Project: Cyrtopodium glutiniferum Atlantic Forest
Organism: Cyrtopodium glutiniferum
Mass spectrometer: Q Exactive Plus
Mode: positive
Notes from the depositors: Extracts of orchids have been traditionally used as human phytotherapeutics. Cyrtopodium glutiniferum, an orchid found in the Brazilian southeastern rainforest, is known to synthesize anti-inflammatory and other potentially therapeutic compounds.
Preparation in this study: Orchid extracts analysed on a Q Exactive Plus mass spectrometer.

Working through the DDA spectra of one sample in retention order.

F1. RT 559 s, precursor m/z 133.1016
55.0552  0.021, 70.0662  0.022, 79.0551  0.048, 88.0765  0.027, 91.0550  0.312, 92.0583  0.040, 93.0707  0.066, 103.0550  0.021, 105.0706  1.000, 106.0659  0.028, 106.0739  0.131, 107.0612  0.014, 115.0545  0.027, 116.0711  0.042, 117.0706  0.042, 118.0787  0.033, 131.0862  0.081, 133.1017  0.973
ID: Ion formula C10H13+; adduct and structure open.
Peak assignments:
79.0551 C6H7+ (C4H6 lost)
91.0550 C7H7+ (C3H6 lost)
93.0707 C7H9+ (C3H4 lost)
105.0706 C8H9+ (C2H4 lost)
117.0706 C9H9+ (CH4 lost)
133.1017 C10H13+ precursor

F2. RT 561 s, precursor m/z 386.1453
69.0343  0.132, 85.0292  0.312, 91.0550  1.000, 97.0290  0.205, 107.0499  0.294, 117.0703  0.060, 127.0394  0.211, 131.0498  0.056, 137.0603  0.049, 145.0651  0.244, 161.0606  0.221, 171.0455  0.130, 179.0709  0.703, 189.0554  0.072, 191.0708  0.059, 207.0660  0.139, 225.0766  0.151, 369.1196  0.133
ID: Ion C17H24NO9+, likely [M+NH4]+ of C17H20O9; structure open.
Peak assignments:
69.0343 C4H5O+
85.0292 C4H5O2+
91.0550 C7H7+
97.0290 C5H5O2+
107.0499 C7H7O+
117.0703 C9H9+
127.0394 C6H7O3+
131.0498 C9H7O+
137.0603 C8H9O2+
145.0651 C10H9O+
161.0606 C10H9O2+
171.0455 C11H7O2+
179.0709 C10H11O3+
189.0554 C11H9O3+
191.0708 C11H11O3+
207.0660 C11H11O4+
225.0766 C11H13O5+
369.1196 C17H21O9+ (NH3 lost)

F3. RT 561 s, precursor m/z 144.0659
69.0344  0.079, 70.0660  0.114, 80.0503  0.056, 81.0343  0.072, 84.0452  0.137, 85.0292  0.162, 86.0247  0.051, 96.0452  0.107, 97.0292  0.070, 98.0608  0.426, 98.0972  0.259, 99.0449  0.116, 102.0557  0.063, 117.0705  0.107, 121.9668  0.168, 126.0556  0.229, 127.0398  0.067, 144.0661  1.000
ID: Ion formula C6H10NO3+; adduct and structure open.
Peak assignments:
69.0344 C4H5O+ (C2H5NO2 lost)
70.0660 C4H8N+ (C2H2O3 lost)
80.0503 C5H6N+ (CH2O2 + H2O lost)
81.0343 C5H5O+ (CH5NO2 lost)
84.0452 C4H6NO+ (C2H4O2 lost)
85.0292 C4H5O2+ (C2H5NO lost)
86.0247 C3H4NO2+ (C3H6O lost)
96.0452 C5H6NO+ (CH4O2 lost)
97.0292 C5H5O2+ (CH5NO lost)
98.0608 C5H8NO+ (CH2O2 lost)
99.0449 C5H7O2+ (CH3NO lost)
102.0557 C4H8NO2+ (C2H2O lost)
126.0556 C6H8NO2+ (H2O lost)
127.0398 C6H7O3+ (NH3 lost)
144.0661 C6H10NO3+ precursor

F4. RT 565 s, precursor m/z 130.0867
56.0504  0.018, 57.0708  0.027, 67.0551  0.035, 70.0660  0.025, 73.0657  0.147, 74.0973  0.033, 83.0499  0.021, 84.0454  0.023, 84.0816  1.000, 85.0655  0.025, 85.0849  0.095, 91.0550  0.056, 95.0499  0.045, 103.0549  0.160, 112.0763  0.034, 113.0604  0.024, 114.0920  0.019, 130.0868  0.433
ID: Ion C6H12NO2+, likely [M+H]+ of C6H11NO2; structure open.
Peak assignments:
73.0657 C4H9O+ (C2H3NO lost)
84.0816 C5H10N+ (CH2O2 lost)
95.0499 C6H7O+ (H2O + NH3 lost)
130.0868 C6H12NO2+ precursor

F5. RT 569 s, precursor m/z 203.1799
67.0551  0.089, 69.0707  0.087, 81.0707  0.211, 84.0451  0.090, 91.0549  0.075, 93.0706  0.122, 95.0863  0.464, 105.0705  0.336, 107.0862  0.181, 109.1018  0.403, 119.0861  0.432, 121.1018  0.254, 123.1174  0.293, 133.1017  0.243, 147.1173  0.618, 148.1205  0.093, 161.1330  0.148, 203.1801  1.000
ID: Ion formula C15H23+; adduct and structure open.
Peak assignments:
67.0551 C5H7+
69.0707 C5H9+
81.0707 C6H9+
91.0549 C7H7+
93.0706 C7H9+
95.0863 C7H11+
105.0705 C8H9+ (C7H14 lost)
107.0862 C8H11+ (C7H12 lost)
109.1018 C8H13+ (C7H10 lost)
119.0861 C9H11+ (C6H12 lost)
121.1018 C9H13+ (C6H10 lost)
123.1174 C9H15+ (C6H8 lost)
133.1017 C10H13+ (C5H10 lost)
147.1173 C11H15+ (C4H8 lost)
161.1330 C12H17+ (C3H6 lost)
203.1801 C15H23+ precursor

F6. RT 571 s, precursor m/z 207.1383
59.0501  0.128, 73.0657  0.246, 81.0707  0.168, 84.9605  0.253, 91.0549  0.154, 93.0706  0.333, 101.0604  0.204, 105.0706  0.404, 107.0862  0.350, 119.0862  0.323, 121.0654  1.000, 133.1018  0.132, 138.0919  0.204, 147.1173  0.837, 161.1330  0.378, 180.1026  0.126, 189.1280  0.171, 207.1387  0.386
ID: Ion formula C13H19O2+; adduct and structure open.
Peak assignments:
59.0501 C3H7O+
73.0657 C4H9O+
81.0707 C6H9+
91.0549 C7H7+
93.0706 C7H9+
101.0604 C5H9O2+
105.0706 C8H9+
107.0862 C8H11+
119.0862 C9H11+ (C4H8O2 lost)
121.0654 C8H9O+ (C5H10O lost)
133.1018 C10H13+ (C3H6O2 lost)
147.1173 C11H15+ (C2H4O2 lost)
161.1330 C12H17+ (CH2O2 lost)
189.1280 C13H17O+ (H2O lost)
207.1387 C13H19O2+ precursor

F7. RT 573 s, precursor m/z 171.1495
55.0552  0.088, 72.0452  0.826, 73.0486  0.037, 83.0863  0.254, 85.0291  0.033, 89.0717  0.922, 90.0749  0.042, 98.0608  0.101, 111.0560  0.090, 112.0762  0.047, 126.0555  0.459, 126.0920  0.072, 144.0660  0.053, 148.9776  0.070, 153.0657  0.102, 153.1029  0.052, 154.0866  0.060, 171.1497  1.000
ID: Ion C9H19N2O+, likely [M+H]+ of C9H18N2O; structure open.
Peak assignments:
55.0552 C4H7+
72.0452 C3H6NO+ (C6H13N lost)
83.0863 C6H11+ (C3H8N2O lost)
89.0717 C3H9N2O+ (C6H10 lost)
98.0608 C5H8NO+ (C4H11N lost)
112.0762 C6H10NO+ (C3H9N lost)
126.0920 C7H12NO+ (C2H7N lost)
171.1497 C9H19N2O+ precursor
Possible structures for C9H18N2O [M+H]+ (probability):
0.20 3-Cyclohexyl-1,1-dimethylurea, CN(C)C(=O)NC1CCCCC1
0.80 none of these

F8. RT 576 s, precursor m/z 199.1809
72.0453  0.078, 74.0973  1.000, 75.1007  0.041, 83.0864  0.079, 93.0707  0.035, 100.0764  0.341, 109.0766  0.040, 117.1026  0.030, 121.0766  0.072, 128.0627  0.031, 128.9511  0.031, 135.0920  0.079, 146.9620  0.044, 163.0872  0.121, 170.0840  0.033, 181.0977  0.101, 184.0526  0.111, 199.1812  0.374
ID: Ion C11H23N2O+, likely [M+H]+ of C11H22N2O; structure open. Class: Organic carbonic acids and derivatives.
Peak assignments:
72.0453 C3H6NO+
74.0973 C4H12N+
83.0864 C6H11+
100.0764 C5H10NO+ (C6H13N lost)
109.0766 C6H9N2+ (C5H14O lost)
199.1812 C11H23N2O+ precursor
Possible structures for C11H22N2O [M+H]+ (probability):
0.16 3-cyclohexyl-1,1-diethylurea, CCN(CC)C(=O)NC1CCCCC1
0.05 3-(cyclopentylmethyl)-1,1-diethylurea, CCN(CC)C(=O)NCC1CCCC1
0.79 none of these

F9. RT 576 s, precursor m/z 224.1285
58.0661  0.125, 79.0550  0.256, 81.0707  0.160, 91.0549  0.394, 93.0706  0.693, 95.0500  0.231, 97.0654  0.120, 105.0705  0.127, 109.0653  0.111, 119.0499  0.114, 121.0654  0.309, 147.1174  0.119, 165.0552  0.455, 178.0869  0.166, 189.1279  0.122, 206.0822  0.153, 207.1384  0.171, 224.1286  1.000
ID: Ion formula C12H18NO3+; adduct and structure open.
Peak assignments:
58.0661 C3H8N+
79.0550 C6H7+
81.0707 C6H9+
91.0549 C7H7+
93.0706 C7H9+
95.0500 C6H7O+
97.0654 C6H9O+
105.0705 C8H9+
109.0653 C7H9O+
119.0499 C8H7O+
121.0654 C8H9O+
147.1174 C11H15+ (CH3NO3 lost)
165.0552 C9H9O3+ (C3H9N lost)
178.0869 C10H12NO2+ (C2H6O lost)
224.1286 C12H18NO3+ precursor

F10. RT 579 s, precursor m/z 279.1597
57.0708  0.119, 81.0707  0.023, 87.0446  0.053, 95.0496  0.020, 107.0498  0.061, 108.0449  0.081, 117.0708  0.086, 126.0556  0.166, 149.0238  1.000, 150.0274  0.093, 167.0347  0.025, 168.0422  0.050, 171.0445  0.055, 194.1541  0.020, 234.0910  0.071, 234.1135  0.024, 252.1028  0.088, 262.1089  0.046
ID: Ion C16H23O4+, likely [M+H]+ of C16H22O4; structure open. Class: Benzene and substituted derivatives.
Peak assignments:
57.0708 C4H9+
87.0446 C4H7O2+
107.0498 C7H7O+
117.0708 C9H9+
149.0238 C8H5O3+
Possible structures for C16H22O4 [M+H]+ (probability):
0.29 Dibutyl phthalate, CCCCOC(=O)c1ccccc1C(=O)OCCCC
0.10 Octyl hydrogen phthalate, CCCCCCCCOC(=O)c1ccccc1C(=O)O
0.05 Butyl isobutyl phthalate, CCCCOC(=O)c1ccccc1C(=O)OCC(C)C
0.04 Diisobutyl phthalate, CC(C)COC(=O)c1ccccc1C(=O)OCC(C)C
0.52 none of these

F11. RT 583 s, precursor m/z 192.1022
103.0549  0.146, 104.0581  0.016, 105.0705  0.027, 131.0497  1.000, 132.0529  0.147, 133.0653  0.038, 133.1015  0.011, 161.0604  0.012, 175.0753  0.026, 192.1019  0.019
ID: Ion formula C11H14NO2+; adduct and structure open.
Peak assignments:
103.0549 C8H7+ (C3H7NO2 lost)
131.0497 C9H7O+ (C2H7NO lost)
192.1019 C11H14NO2+ precursor

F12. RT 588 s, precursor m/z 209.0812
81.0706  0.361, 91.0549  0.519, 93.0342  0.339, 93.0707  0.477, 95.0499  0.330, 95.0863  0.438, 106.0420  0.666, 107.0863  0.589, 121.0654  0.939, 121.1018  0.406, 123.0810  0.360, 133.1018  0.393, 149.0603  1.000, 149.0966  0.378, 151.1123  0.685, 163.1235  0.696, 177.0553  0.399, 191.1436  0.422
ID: Ion formula C11H13O4+; adduct and structure open.
Peak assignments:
81.0706 C6H9+
91.0549 C7H7+
93.0342 C6H5O+
93.0707 C7H9+
95.0499 C6H7O+
95.0863 C7H11+
106.0420 C7H6O+•
107.0863 C8H11+
121.0654 C8H9O+ (C3H4O3 lost)
121.1018 C9H13+ (C2O4 lost)
123.0810 C8H11O+ (C3H2O3 lost)
149.0603 C9H9O2+ (C2H4O2 lost)
177.0553 C10H9O3+ (CH4O lost)
Possible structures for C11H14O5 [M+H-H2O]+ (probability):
0.15 Genipin, COC(=O)C1=COC(O)C2C(CO)=CCC12
0.85 none of these

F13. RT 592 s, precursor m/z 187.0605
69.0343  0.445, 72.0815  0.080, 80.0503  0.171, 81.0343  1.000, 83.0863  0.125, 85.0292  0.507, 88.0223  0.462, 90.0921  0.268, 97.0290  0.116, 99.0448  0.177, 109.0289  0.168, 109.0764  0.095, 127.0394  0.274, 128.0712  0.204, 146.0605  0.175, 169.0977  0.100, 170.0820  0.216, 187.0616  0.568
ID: Ion formula C8H11O5+; adduct and structure open.
Peak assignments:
69.0343 C4H5O+
81.0343 C5H5O+
85.0292 C4H5O2+
97.0290 C5H5O2+ (C3H6O3 lost)
99.0448 C5H7O2+ (C3H4O3 lost)
109.0289 C6H5O2+ (C2H6O3 lost)
127.0394 C6H7O3+ (C2H4O2 lost)
187.0616 C8H11O5+ precursor
Possible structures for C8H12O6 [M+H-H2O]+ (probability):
0.13 CC(=O)OC1C(O)C2COC(O2)C1O
0.12 CC(=O)OC1C2OCC(O2)C(O)C1O
0.75 none of these

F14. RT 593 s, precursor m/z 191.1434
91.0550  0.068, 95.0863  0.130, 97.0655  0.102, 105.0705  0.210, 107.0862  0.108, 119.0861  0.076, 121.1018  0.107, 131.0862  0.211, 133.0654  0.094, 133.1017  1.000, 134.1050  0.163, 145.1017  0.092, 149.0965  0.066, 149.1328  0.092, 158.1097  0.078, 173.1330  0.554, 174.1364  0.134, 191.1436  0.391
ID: Ion formula C13H19O+; adduct and structure open.
Peak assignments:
91.0550 C7H7+
95.0863 C7H11+ (C6H8O lost)
97.0655 C6H9O+ (C7H10 lost)
105.0705 C8H9+ (C5H10O lost)
107.0862 C8H11+ (C5H8O lost)
119.0861 C9H11+ (C4H8O lost)
121.1018 C9H13+ (C4H6O lost)
131.0862 C10H11+ (C3H8O lost)
133.0654 C9H9O+ (C4H10 lost)
133.1017 C10H13+ (C3H6O lost)
145.1017 C11H13+ (C2H6O lost)
149.0965 C10H13O+ (C3H6 lost)
149.1328 C11H17+ (C2H2O lost)
173.1330 C13H17+ (H2O lost)
191.1436 C13H19O+ precursor

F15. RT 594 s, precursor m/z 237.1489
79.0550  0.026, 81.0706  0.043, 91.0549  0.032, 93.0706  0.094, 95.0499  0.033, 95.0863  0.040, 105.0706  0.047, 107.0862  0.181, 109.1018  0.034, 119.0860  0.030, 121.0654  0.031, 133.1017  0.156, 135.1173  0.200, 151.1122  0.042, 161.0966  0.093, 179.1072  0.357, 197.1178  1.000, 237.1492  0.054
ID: Ion formula C14H21O3+; adduct and structure open.
Peak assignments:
81.0706 C6H9+
93.0706 C7H9+
105.0706 C8H9+
107.0862 C8H11+
133.1017 C10H13+
135.1173 C10H15+
151.1122 C10H15O+ (C4H6O2 lost)
161.0966 C11H13O+ (C3H8O2 lost)
179.1072 C11H15O2+ (C3H6O lost)
197.1178 C11H17O3+ (C3H4 lost)
237.1492 C14H21O3+ precursor

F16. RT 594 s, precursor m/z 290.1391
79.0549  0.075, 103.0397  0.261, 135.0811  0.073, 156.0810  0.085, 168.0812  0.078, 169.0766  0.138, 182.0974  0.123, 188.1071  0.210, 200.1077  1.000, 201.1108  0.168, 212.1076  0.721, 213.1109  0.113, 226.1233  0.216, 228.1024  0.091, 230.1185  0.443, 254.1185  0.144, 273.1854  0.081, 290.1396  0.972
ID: Ion formula C16H20NO4+; adduct and structure open.
Peak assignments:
79.0549 C6H7+
103.0397 C4H7O3+
135.0811 C9H11O+
156.0810 C11H10N+
168.0812 C12H10N+
182.0974 C13H12N+
188.1071 C12H14NO+
200.1077 C13H14NO+ (C3H6O3 lost)
212.1076 C14H14NO+ (C2H6O3 lost)
226.1233 C15H16NO+ (CH2O2 + H2O lost)
228.1024 C14H14NO2+ (C2H6O2 lost)
230.1185 C14H16NO2+ (C2H4O2 lost)
254.1185 C16H16NO2+ (2 H2O lost)
290.1396 C16H20NO4+ precursor

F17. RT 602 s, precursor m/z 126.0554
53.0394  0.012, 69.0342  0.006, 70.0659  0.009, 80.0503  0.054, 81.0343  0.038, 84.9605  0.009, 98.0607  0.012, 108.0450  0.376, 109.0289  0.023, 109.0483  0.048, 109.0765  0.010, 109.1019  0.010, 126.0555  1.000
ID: Ion formula C6H8NO2+; adduct and structure open. Class: Phenols.
Peak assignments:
80.0503 C5H6N+ (CH2O2 lost)
81.0343 C5H5O+ (CH3NO lost)
108.0450 C6H6NO+ (H2O lost)
109.0289 C6H5O2+ (NH3 lost)
126.0555 C6H8NO2+ precursor

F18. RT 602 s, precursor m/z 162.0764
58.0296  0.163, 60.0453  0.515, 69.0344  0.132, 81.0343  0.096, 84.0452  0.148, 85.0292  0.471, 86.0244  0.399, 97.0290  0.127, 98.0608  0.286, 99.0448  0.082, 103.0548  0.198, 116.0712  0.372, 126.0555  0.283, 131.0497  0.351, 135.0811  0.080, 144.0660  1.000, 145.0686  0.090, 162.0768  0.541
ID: Ion formula C6H12NO4+; adduct and structure open.
Peak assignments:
58.0296 C2H4NO+
60.0453 C2H6NO+
69.0344 C4H5O+ (C2H7NO3 lost)
81.0343 C5H5O+ (CH7NO3 lost)
84.0452 C4H6NO+ (C2H6O3 lost)
85.0292 C4H5O2+ (C2H7NO2 lost)
86.0244 C3H4NO2+ (C3H8O2 lost)
97.0290 C5H5O2+ (CH7NO2 lost)
98.0608 C5H8NO+ (CH2O2 + H2O lost)
99.0448 C5H7O2+ (CH5NO2 lost)
116.0712 C5H10NO2+ (CH2O2 lost)
126.0555 C6H8NO2+ (2 H2O lost)
144.0660 C6H10NO3+ (H2O lost)
162.0768 C6H12NO4+ precursor
Possible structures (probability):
0.11 2-amino-3,4,5,6-tetrahydroxyhexanal, NC(C=O)C(O)C(O)C(O)CO as [M+H-H2O]+
0.05 Glucosamine, NC1C(O)OC(CO)C(O)C1O as [M+H-H2O]+
0.03 3-amino-2,3-dideoxy-scyllo-inosose, NC1CC(=O)C(O)C(O)C1O as [M+H]+
0.81 none of these

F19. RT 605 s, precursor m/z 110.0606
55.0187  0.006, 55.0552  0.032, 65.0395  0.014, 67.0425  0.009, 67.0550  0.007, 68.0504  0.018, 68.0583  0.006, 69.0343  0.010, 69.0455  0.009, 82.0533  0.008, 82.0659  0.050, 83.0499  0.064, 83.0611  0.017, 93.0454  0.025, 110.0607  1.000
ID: Ion formula C6H8NO+; adduct and structure open.
Peak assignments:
55.0187 C3H3O+ (C3H5N lost)
55.0552 C4H7+ (C2HNO lost)
65.0395 C5H5+ (CH3NO lost)
67.0550 C5H7+ (HNCO lost)
68.0504 C4H6N+ (C2H2O lost)
69.0343 C4H5O+ (C2H3N lost)
82.0659 C5H8N+ (CO lost)
83.0499 C5H7O+ (HCN lost)
110.0607 C6H8NO+ precursor

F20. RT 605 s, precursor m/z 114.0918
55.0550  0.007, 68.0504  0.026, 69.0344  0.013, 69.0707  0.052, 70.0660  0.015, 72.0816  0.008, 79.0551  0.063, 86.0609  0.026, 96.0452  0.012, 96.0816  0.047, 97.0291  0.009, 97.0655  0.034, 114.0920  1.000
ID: Ion formula C6H12NO+; adduct and structure open.
Peak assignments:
55.0550 C4H7+ (C2H5NO lost)
68.0504 C4H6N+ (C2H6O lost)
69.0344 C4H5O+ (C2H7N lost)
69.0707 C5H9+ (CH3NO lost)
70.0660 C4H8N+ (C2H4O lost)
72.0816 C4H10N+ (C2H2O lost)
79.0551 C6H7+ (H2O + NH3 lost)
86.0609 C4H8NO+ (C2H4 lost)
96.0816 C6H10N+ (H2O lost)
97.0655 C6H9O+ (NH3 lost)
114.0920 C6H12NO+ precursor
